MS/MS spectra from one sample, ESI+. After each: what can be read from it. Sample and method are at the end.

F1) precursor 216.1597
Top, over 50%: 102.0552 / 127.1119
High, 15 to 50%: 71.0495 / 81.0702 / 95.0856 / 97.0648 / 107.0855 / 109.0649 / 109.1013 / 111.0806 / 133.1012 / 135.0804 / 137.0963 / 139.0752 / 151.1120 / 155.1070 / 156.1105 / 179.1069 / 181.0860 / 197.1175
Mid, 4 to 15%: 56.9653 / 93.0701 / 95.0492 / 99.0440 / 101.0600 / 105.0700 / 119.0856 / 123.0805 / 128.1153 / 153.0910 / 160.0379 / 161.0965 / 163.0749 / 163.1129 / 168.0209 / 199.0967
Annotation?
Ion formula C11H22NO3+; adduct and structure open. Retention 2.0 min.
Annotated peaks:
- 155.1070 = C9H15O2+ loss of C2H7NO
- 153.0910 = C9H13O2+ loss of C2H9NO
- 151.1120 = C10H15O+ loss of CH7NO2
- 139.0752 = C8H11O2+ loss of C3H11NO
- 137.0963 = C9H13O+ loss of C2H9NO2
- 135.0804 = C9H11O+ loss of C2H11NO2
- 127.1119 = C8H15O+ loss of C3H7NO2
- 119.0856 = C9H11+ loss of C2H11NO3
- 111.0806 = C7H11O+
- 109.1013 = C8H13+
- 109.0649 = C7H9O+
- 107.0855 = C8H11+
- 105.0700 = C8H9+
- 102.0552 = C4H8NO2+
- 101.0600 = C5H9O2+
- 99.0440 = C5H7O2+
- 97.0648 = C6H9O+
- 95.0856 = C7H11+
- 95.0492 = C6H7O+
- 93.0701 = C7H9+
- 81.0702 = C6H9+
- 71.0495 = C4H7O+

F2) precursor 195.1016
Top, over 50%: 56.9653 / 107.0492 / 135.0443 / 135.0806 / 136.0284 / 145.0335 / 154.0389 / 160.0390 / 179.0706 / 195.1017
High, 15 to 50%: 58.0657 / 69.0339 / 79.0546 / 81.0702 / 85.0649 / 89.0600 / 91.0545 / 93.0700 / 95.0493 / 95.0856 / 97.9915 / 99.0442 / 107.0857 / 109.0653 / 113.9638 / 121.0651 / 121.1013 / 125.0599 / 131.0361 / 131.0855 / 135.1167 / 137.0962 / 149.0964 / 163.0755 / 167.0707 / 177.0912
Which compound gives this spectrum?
Ion C11H15O3+, likely [M+H]+ of C11H14O3; structure open. Retention 2.0 min.
Annotated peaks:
- 195.1017 = C11H15O3+ precursor
- 179.0706 = C10H11O3+ loss of CH4
- 177.0912 = C11H13O2+ loss of H2O
- 167.0707 = C9H11O3+ loss of C2H4
- 163.0755 = C10H11O2+ loss of CH4O
- 149.0964 = C10H13O+ loss of CH2O2
- 137.0962 = C9H13O+ loss of C2H2O2
- 135.0806 = C9H11O+ loss of C2H4O2
- 135.0443 = C8H7O2+ loss of C3H8O
- 131.0855 = C10H11+ loss of CH2O2 + H2O
- 125.0599 = C7H9O2+ loss of C4H6O
- 121.0651 = C8H9O+ loss of C3H6O2
- 109.0653 = C7H9O+ loss of C4H6O2
- 107.0857 = C8H11+ loss of C3H4O3
- 107.0492 = C7H7O+ loss of C4H8O2
- 99.0442 = C5H7O2+ loss of C6H8O
- 95.0856 = C7H11+
- 95.0493 = C6H7O+
- 93.0700 = C7H9+
- 91.0545 = C7H7+
- 85.0649 = C5H9O+
- 81.0702 = C6H9+
- 79.0546 = C6H7+
- 69.0339 = C4H5O+

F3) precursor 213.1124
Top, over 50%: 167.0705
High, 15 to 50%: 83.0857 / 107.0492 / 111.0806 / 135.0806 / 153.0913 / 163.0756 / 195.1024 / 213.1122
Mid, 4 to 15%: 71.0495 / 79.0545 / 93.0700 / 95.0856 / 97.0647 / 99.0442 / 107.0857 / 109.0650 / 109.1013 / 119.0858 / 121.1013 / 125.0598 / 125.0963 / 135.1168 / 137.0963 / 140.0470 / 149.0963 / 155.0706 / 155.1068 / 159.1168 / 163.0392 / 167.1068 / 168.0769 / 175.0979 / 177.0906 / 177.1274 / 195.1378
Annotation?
Ion formula C11H17O4+; adduct and structure open. Class: Phenols. Retention 2.2 min.
Annotated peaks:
- 213.1122 = C11H17O4+ precursor
- 195.1024 = C11H15O3+ loss of H2O
- 177.0906 = C11H13O2+ loss of 2 H2O
- 167.1068 = C10H15O2+ loss of CH2O2
- 167.0705 = C9H11O3+ loss of C2H6O
- 163.0756 = C10H11O2+ loss of CH6O2
- 155.1068 = C9H15O2+ loss of C2H2O2
- 155.0706 = C8H11O3+ loss of C3H6O
- 153.0913 = C9H13O2+ loss of C2H4O2
- 149.0963 = C10H13O+ loss of CH2O2 + H2O
- 137.0963 = C9H13O+ loss of C2H4O3
- 135.1168 = C10H15+ loss of CH2O4
- 135.0806 = C9H11O+ loss of C2H6O3
- 125.0598 = C7H9O2+ loss of C4H8O2
- 119.0858 = C9H11+ loss of C2H6O4
- 111.0806 = C7H11O+
- 109.1013 = C8H13+
- 109.0650 = C7H9O+
- 107.0857 = C8H11+
- 107.0492 = C7H7O+
- 99.0442 = C5H7O2+
- 97.0647 = C6H9O+
- 95.0856 = C7H11+
- 93.0700 = C7H9+
- 83.0857 = C6H11+
- 79.0545 = C6H7+
- 71.0495 = C4H7O+

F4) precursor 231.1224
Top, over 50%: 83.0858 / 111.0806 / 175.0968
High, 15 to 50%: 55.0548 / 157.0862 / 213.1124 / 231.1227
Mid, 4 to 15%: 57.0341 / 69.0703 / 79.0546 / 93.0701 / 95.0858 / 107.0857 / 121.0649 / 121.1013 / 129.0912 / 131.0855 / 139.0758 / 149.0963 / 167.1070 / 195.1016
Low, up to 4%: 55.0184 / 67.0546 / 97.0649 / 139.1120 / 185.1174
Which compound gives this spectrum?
Ion C11H19O5+, likely [M+H]+ of C11H18O5; structure open. Retention 2.2 min.
Annotated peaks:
- 231.1227 = C11H19O5+ precursor
- 213.1124 = C11H17O4+ loss of H2O
- 195.1016 = C11H15O3+ loss of 2 H2O
- 175.0968 = C8H15O4+ loss of C3H4O
- 167.1070 = C10H15O2+ loss of CH2O2 + H2O
- 157.0862 = C8H13O3+ loss of C3H6O2
- 149.0963 = C10H13O+ loss of CH6O4
- 139.0758 = C8H11O2+ loss of C3H8O3
- 131.0855 = C10H11+
- 129.0912 = C7H13O2+
- 121.0649 = C8H9O+
- 111.0806 = C7H11O+
- 107.0857 = C8H11+
- 95.0858 = C7H11+
- 93.0701 = C7H9+
- 83.0858 = C6H11+
- 79.0546 = C6H7+
- 69.0703 = C5H9+
- 57.0341 = C3H5O+
- 55.0548 = C4H7+
Chance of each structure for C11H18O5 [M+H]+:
- 8-(oxiran-2-ylmethoxy)-8-oxooctanoic acid, O=C(O)CCCCCCC(=O)OCC1CO1 28%
- something else 72%

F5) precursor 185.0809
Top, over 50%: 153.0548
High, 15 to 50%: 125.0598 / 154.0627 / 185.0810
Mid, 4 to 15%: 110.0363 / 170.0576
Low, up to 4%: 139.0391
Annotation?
Level 2: 3,4,5-Trimethoxyphenol | C9H12O4 | [M+H]+ | COc1cc(O)cc(OC)c1OC. (Phenols). Retention 1.7 min.
Annotated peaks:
- 185.0810 = C9H13O4+ precursor
- 154.0627 = C8H10O3+•
- 153.0548 = C8H9O3+ loss of CH4O
- 139.0391 = C7H7O3+ loss of C2H6O
- 125.0598 = C7H9O2+ loss of C2H4O2

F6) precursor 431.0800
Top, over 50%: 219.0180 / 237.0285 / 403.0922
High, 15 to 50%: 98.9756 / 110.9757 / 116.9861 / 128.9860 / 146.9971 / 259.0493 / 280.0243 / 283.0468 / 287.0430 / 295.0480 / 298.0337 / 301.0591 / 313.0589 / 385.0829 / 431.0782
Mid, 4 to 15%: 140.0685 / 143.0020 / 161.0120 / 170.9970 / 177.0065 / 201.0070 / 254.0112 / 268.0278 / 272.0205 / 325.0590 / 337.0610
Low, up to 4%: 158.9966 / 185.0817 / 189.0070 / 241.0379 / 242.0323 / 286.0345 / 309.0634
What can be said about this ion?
No confident match or formula. Retention 1.6 min.

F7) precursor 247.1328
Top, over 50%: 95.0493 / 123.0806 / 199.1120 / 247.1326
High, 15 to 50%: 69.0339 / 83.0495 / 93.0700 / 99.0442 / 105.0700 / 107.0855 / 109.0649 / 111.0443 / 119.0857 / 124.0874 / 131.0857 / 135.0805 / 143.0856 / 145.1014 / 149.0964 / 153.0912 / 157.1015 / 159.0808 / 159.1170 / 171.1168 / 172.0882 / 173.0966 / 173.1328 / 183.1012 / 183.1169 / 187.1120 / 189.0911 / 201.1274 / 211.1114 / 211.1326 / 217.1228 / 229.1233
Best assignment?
Ion formula C15H19O3+; adduct and structure open. Retention 2.1 min.
Annotated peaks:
- 247.1326 = C15H19O3+ precursor
- 229.1233 = C15H17O2+ loss of H2O
- 217.1228 = C14H17O2+ loss of CH2O
- 211.1114 = C15H15O+ loss of 2 H2O
- 201.1274 = C14H17O+ loss of CH2O2
- 199.1120 = C14H15O+ loss of CH4O2
- 189.0911 = C12H13O2+ loss of C3H6O
- 187.1120 = C13H15O+ loss of C2H4O2
- 183.1169 = C14H15+ loss of CH2O2 + H2O
- 183.1012 = C10H15O3+ loss of C5H4
- 173.1328 = C13H17+ loss of C2H2O3
- 173.0966 = C12H13O+ loss of C3H6O2
- 172.0882 = C12H12O+•
- 171.1168 = C13H15+ loss of C2H4O3
- 159.1170 = C12H15+ loss of C3H4O3
- 159.0808 = C11H11O+ loss of C4H8O2
- 157.1015 = C12H13+ loss of C3H6O3
- 153.0912 = C9H13O2+ loss of C6H6O
- 149.0964 = C10H13O+ loss of C5H6O2
- 145.1014 = C11H13+
- 143.0856 = C11H11+
- 135.0805 = C9H11O+
- 131.0857 = C10H11+
- 119.0857 = C9H11+
- 111.0443 = C6H7O2+
- 109.0649 = C7H9O+
- 107.0855 = C8H11+
- 105.0700 = C8H9+
- 99.0442 = C5H7O2+
- 95.0493 = C6H7O+
- 93.0700 = C7H9+
- 83.0495 = C5H7O+
- 69.0339 = C4H5O+

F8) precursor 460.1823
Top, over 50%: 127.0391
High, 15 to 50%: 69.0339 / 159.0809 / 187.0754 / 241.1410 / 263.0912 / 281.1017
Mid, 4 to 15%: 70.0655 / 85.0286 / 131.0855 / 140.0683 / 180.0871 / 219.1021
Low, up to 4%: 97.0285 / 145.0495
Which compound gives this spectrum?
Ion C20H30NO11+, likely [M+NH4]+ of C20H26O11; structure open. Retention 1.9 min.
Annotated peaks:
- 281.1017 = C14H17O6+
- 263.0912 = C14H15O5+
- 219.1021 = C13H15O3+
- 187.0754 = C12H11O2+
- 180.0871 = C6H14NO5+
- 159.0809 = C11H11O+
- 131.0855 = C10H11+
- 127.0391 = C6H7O3+
- 85.0286 = C4H5O2+
- 69.0339 = C4H5O+

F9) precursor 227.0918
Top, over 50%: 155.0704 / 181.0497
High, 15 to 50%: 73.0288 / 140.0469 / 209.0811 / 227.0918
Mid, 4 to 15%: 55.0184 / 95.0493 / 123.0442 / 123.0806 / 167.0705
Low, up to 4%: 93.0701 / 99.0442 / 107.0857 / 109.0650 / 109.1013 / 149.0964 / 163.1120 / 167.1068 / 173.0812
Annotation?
Ion C11H15O5+, likely [M+H]+ of C11H14O5; structure open. Class: Organooxygen compounds. Retention 1.9 min.
Annotated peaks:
- 227.0918 = C11H15O5+ precursor
- 209.0811 = C11H13O4+ loss of H2O
- 181.0497 = C9H9O4+ loss of C2H6O
- 167.0705 = C9H11O3+ loss of C2H4O2
- 155.0704 = C8H11O3+ loss of C3H4O2
- 140.0469 = C7H8O3+•
- 123.0442 = C7H7O2+
- 95.0493 = C6H7O+
- 73.0288 = C3H5O2+
- 55.0184 = C3H3O+
Chance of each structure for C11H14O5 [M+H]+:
- COc1cc(C(=O)CCO)cc(OC)c1O 44%
- COc1cc(C(=O)CCO)cc(CO)c1O 3%
- something else 53%

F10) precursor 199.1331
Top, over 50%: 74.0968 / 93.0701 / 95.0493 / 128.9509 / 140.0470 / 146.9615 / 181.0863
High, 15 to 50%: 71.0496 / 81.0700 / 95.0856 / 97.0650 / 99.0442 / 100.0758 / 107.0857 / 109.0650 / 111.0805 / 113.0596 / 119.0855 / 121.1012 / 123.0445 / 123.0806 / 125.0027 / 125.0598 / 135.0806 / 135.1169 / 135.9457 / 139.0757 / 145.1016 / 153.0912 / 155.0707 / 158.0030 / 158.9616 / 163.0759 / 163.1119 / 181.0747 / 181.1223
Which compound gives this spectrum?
Ion C11H19O3+, likely [M+H]+ of C11H18O3; structure open. Retention 2.1 min.
Annotated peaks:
- 181.1223 = C11H17O2+ loss of H2O
- 163.1119 = C11H15O+ loss of 2 H2O
- 155.0707 = C8H11O3+ loss of C3H8
- 153.0912 = C9H13O2+ loss of C2H6O
- 145.1016 = C11H13+ loss of 3 H2O
- 139.0757 = C8H11O2+ loss of C3H8O
- 135.1169 = C10H15+ loss of CH2O2 + H2O
- 135.0806 = C9H11O+ loss of C2H8O2
- 125.0598 = C7H9O2+ loss of C4H10O
- 119.0855 = C9H11+ loss of C2H8O3
- 113.0596 = C6H9O2+ loss of C5H10O
- 111.0805 = C7H11O+ loss of C4H8O2
- 109.0650 = C7H9O+ loss of C4H10O2
- 107.0857 = C8H11+ loss of C3H8O3
- 99.0442 = C5H7O2+
- 97.0650 = C6H9O+
- 95.0856 = C7H11+
- 95.0493 = C6H7O+
- 93.0701 = C7H9+
- 81.0700 = C6H9+
- 71.0496 = C4H7O+

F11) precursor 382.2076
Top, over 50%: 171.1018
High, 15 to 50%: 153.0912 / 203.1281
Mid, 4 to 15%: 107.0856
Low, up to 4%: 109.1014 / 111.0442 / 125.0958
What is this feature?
Ion C16H32NO9+, likely [M+NH4]+ of C16H28O9; structure open. Retention 1.7 min.
Annotated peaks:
- 203.1281 = C10H19O4+
- 171.1018 = C9H15O3+
- 153.0912 = C9H13O2+
- 107.0856 = C8H11+

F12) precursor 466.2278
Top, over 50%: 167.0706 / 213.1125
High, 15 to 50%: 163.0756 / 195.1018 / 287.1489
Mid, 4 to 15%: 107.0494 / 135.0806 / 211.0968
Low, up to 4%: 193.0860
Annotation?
Ion C20H36NO11+, likely [M+NH4]+ of C20H32O11; structure open. Retention 2.0 min.
Annotated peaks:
- 287.1489 = C14H23O6+
- 213.1125 = C11H17O4+
- 211.0968 = C11H15O4+
- 195.1018 = C11H15O3+
- 167.0706 = C9H11O3+
- 163.0756 = C10H11O2+
- 135.0806 = C9H11O+
- 107.0494 = C7H7O+
Chance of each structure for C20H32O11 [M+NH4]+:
- COc1cc(CCCO)cc(OC)c1OC(CO)COC1OC(CO)C(O)C(O)C1O (in silico) 14%
- COc1cc(OC(CO)COC2OC(CO)C(O)C(O)C2O)c(OC)cc1CCCO 6%
- something else 80%

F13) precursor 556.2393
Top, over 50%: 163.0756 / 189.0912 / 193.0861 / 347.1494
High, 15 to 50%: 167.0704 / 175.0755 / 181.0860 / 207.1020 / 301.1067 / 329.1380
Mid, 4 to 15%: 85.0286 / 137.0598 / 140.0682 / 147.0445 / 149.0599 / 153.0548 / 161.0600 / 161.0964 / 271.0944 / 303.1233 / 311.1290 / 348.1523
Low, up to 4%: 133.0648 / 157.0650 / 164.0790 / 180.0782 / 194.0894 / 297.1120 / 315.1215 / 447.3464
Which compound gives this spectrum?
Ion C26H38NO12+, likely [M+NH4]+ of C26H34O12; structure open. Retention 2.2 min.
Annotated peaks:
- 347.1494 = C19H23O6+
- 329.1380 = C19H21O5+
- 303.1233 = C17H19O5+
- 301.1067 = C17H17O5+
- 207.1020 = C12H15O3+
- 193.0861 = C11H13O3+
- 189.0912 = C12H13O2+
- 181.0860 = C10H13O3+
- 175.0755 = C11H11O2+
- 167.0704 = C9H11O3+
- 163.0756 = C10H11O2+
- 161.0964 = C11H13O+
- 161.0600 = C10H9O2+
- 153.0548 = C8H9O3+
- 149.0599 = C9H9O2+
- 147.0445 = C9H7O2+
- 137.0598 = C8H9O2+
- 85.0286 = C4H5O2+

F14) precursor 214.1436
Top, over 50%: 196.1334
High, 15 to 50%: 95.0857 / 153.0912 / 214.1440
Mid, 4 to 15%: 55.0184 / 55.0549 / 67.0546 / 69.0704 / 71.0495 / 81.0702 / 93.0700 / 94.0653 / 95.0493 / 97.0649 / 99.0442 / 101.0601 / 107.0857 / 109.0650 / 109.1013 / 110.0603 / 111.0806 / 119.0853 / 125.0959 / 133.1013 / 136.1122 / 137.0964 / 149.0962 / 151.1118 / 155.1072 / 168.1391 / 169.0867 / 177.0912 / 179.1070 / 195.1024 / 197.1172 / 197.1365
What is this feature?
Ion formula C11H20NO3+; adduct and structure open. Retention 2.1 min.
Annotated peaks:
- 214.1440 = C11H20NO3+ precursor
- 197.1172 = C11H17O3+ loss of NH3
- 196.1334 = C11H18NO2+ loss of H2O
- 179.1070 = C11H15O2+ loss of H2O + NH3
- 169.0867 = C9H13O3+ loss of C2H7N
- 168.1391 = C10H18NO+ loss of CH2O2
- 155.1072 = C9H15O2+ loss of C2H5NO
- 153.0912 = C9H13O2+ loss of C2H7NO
- 151.1118 = C10H15O+ loss of CH5NO2
- 149.0962 = C10H13O+ loss of CH7NO2
- 137.0964 = C9H13O+ loss of C2H7NO2
- 119.0853 = C9H11+ loss of C2H9NO3
- 111.0806 = C7H11O+
- 109.1013 = C8H13+
- 109.0650 = C7H9O+
- 107.0857 = C8H11+
- 101.0601 = C5H9O2+
- 99.0442 = C5H7O2+
- 97.0649 = C6H9O+
- 95.0857 = C7H11+
- 95.0493 = C6H7O+
- 93.0700 = C7H9+
- 81.0702 = C6H9+
- 71.0495 = C4H7O+
- 69.0704 = C5H9+
- 67.0546 = C5H7+
- 55.0549 = C4H7+
- 55.0184 = C3H3O+

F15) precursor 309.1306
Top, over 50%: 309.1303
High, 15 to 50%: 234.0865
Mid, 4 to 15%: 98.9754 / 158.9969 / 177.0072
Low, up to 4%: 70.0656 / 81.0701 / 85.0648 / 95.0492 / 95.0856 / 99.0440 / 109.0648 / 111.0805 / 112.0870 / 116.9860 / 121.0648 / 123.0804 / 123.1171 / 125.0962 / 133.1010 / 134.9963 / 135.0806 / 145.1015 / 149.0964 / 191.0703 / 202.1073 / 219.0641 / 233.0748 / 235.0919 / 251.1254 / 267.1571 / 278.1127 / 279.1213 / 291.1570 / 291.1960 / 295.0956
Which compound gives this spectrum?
Ion C14H22NaO6+, likely [M+Na]+ of C14H22O6; structure open. Retention 2.2 min.
Annotated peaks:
- 309.1303 = C14H22NaO6+ precursor
- 279.1213 = C13H20NaO5+ loss of CH2O
- 251.1254 = C12H20NaO4+ loss of C2H2O2
- 234.0865 = C11H15NaO4+•
- 145.1015 = C11H13+
- 123.1171 = C9H15+
- 121.0648 = C8H9O+
- 111.0805 = C7H11O+
- 109.0648 = C7H9O+
- 99.0440 = C5H7O2+
- 95.0856 = C7H11+
- 95.0492 = C6H7O+
- 81.0701 = C6H9+
Chance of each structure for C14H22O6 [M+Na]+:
- COc1cc(CCCO)cc(OC)c1OC(CO)CO 19%
- something else 81%

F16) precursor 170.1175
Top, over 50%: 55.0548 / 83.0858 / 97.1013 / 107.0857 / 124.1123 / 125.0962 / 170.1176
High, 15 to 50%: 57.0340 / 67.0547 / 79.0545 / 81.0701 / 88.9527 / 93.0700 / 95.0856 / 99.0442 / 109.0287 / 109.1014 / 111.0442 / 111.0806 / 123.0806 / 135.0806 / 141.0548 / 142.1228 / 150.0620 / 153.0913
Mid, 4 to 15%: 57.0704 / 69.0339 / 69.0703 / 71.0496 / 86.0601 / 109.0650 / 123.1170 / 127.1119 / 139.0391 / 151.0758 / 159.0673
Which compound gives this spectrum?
Ion formula C9H16NO2+; adduct and structure open. Retention 2.2 min.
Annotated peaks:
- 170.1176 = C9H16NO2+ precursor
- 153.0913 = C9H13O2+ loss of NH3
- 142.1228 = C8H16NO+ loss of CO
- 135.0806 = C9H11O+ loss of H2O + NH3
- 127.1119 = C8H15O+ loss of HNCO
- 124.1123 = C8H14N+ loss of CH2O2
- 111.0806 = C7H11O+ loss of C2H5NO
- 111.0442 = C6H7O2+ loss of C3H9N
- 109.1014 = C8H13+ loss of CH3NO2
- 109.0650 = C7H9O+ loss of C2H7NO
- 107.0857 = C8H11+ loss of CH5NO2
- 99.0442 = C5H7O2+ loss of C4H9N
- 97.1013 = C7H13+ loss of C2H3NO2
- 95.0856 = C7H11+ loss of C2H5NO2
- 93.0700 = C7H9+ loss of C2H7NO2
- 86.0601 = C4H8NO+ loss of C5H8O
- 83.0858 = C6H11+ loss of C3H5NO2
- 81.0701 = C6H9+ loss of C3H7NO2
- 79.0545 = C6H7+ loss of C3H9NO2
- 71.0496 = C4H7O+ loss of C5H9NO
- 69.0703 = C5H9+
- 69.0339 = C4H5O+
- 67.0547 = C5H7+
- 57.0704 = C4H9+
- 57.0340 = C3H5O+
- 55.0548 = C4H7+

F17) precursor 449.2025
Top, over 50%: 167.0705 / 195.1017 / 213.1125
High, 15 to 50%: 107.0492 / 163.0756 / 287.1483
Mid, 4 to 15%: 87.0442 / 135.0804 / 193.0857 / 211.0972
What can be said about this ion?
Ion C20H33O11+, likely [M+H]+ of C20H32O11; structure open. Retention 2.0 min.
Annotated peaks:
- 287.1483 = C14H23O6+
- 213.1125 = C11H17O4+
- 211.0972 = C11H15O4+
- 195.1017 = C11H15O3+
- 193.0857 = C11H13O3+
- 167.0705 = C9H11O3+
- 163.0756 = C10H11O2+
- 135.0804 = C9H11O+
- 107.0492 = C7H7O+
- 87.0442 = C4H7O2+
Chance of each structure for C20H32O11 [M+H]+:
- COc1cc(CCCO)cc(OC)c1OC(CO)COC1OC(CO)C(O)C(O)C1O (in silico) 8%
- COc1cc(OC(CO)COC2OC(CO)C(O)C(O)C2O)c(OC)cc1CCCO 4%
- something else 88%

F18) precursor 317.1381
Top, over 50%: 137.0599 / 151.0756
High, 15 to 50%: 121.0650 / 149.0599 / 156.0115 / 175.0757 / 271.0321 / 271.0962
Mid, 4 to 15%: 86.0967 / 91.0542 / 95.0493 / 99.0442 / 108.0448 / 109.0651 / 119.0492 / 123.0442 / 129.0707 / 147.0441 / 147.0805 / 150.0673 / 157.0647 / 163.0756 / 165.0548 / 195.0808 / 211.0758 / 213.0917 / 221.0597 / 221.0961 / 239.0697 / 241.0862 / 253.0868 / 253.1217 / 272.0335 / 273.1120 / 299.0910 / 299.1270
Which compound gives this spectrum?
The ion is best explained as C18H21O5+. Retention 2.2 min.
Annotated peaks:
- 299.1270 = C18H19O4+ loss of H2O
- 273.1120 = C16H17O4+ loss of C2H4O
- 271.0962 = C16H15O4+ loss of C2H6O
- 253.1217 = C17H17O2+ loss of CH2O2 + H2O
- 253.0868 = C16H13O3+ loss of C2H8O2
- 241.0862 = C15H13O3+ loss of C3H8O2
- 239.0697 = C15H11O3+ loss of C3H10O2
- 221.0961 = C16H13O+ loss of C2H8O4
- 221.0597 = C15H9O2+ loss of C3H12O3
- 213.0917 = C14H13O2+
- 211.0758 = C14H11O2+
- 195.0808 = C14H11O+
- 175.0757 = C11H11O2+
- 165.0548 = C9H9O3+
- 163.0756 = C10H11O2+
- 157.0647 = C11H9O+
- 151.0756 = C9H11O2+
- 149.0599 = C9H9O2+
- 147.0805 = C10H11O+
- 147.0441 = C9H7O2+
- 137.0599 = C8H9O2+
- 129.0707 = C10H9+
- 123.0442 = C7H7O2+
- 121.0650 = C8H9O+
- 119.0492 = C8H7O+
- 109.0651 = C7H9O+
- 99.0442 = C5H7O2+
- 95.0493 = C6H7O+
- 91.0542 = C7H7+

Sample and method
Source: Homo sapiens
Mass spectrometer: Q Exactive
Study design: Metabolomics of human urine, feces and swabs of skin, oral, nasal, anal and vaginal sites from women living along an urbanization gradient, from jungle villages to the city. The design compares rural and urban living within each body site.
This injection: method: C18 positive ESI, Q Exactive; material: anal region; clinical group: healthy; extract: ethanol-water (9:1)
Data set: Amerindians UrbanizationGradient
